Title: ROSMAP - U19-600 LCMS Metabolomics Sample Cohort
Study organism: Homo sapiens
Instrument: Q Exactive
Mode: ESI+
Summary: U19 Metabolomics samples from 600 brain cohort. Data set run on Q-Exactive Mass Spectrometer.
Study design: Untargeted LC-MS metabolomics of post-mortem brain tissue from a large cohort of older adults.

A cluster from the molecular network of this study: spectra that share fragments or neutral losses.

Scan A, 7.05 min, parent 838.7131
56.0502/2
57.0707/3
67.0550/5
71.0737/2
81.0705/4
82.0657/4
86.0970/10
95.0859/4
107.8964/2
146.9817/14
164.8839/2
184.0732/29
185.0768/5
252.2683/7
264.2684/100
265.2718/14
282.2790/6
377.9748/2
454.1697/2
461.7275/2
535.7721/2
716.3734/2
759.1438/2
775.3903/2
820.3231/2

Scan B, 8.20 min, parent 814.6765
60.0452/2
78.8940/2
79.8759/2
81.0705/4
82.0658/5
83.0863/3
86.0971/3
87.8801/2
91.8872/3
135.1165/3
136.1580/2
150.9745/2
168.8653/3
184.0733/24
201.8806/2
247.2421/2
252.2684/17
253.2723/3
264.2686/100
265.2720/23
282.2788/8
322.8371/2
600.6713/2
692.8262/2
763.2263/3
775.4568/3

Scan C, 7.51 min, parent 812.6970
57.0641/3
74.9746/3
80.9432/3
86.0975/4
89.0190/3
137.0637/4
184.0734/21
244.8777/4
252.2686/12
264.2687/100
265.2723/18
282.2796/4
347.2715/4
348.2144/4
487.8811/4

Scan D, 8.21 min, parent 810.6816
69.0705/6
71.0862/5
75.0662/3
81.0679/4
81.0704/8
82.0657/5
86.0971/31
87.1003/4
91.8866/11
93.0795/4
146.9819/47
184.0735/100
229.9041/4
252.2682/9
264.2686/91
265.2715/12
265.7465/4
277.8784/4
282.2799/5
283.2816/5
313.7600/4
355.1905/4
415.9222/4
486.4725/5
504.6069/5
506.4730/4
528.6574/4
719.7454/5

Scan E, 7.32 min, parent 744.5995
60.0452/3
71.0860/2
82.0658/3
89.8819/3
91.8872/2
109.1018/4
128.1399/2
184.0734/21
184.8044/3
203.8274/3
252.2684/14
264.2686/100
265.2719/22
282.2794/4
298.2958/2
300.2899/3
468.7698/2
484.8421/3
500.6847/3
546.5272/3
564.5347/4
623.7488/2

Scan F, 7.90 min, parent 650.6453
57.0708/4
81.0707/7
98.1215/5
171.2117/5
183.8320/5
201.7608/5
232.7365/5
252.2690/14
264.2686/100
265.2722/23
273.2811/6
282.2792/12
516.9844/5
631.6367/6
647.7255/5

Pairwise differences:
A vs D: delta m/z 28.0315, +C2H4
A vs C: delta m/z 26.0161, +C2H2
B vs C: delta m/z 1.9795, +O -CH2
B vs E: delta m/z 70.0770, +C5H10
B vs F: delta m/z 164.0312, +C5H8O6

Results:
D: [M+H]+ of HexCer 18:1;O2/24:1, C48H91NO8 (rule-based lipid annotation).
A: HexCer 18:1;O2/26:1, C50H95NO8, [M+H]+; hexosylceramide by its class-specific fragments. Double-bond positions are not determined.
C: Peaks explained: 282.2796 C18H36NO+, 264.2687 C18H34N+, 252.2686 C17H34N+. Lipid: HexCer 18:1;O2/24:0 (C48H93NO8, [M+H]+).
B: [M+H]+ of HexCer 41:1;O3, C47H91NO9.
E: Likely formula C42H81NO9 ([M+H]+, ion C42H82NO9+).
F: Fragment formulas: 282.2792 C18H36NO+, 264.2686 C18H34N+, 252.2690 C17H34N+, 81.0707 C6H9+. [M+H]+ of Cer 18:1;O2/24:0, C42H83NO3 (rule-based lipid annotation). Double-bond positions are not determined.
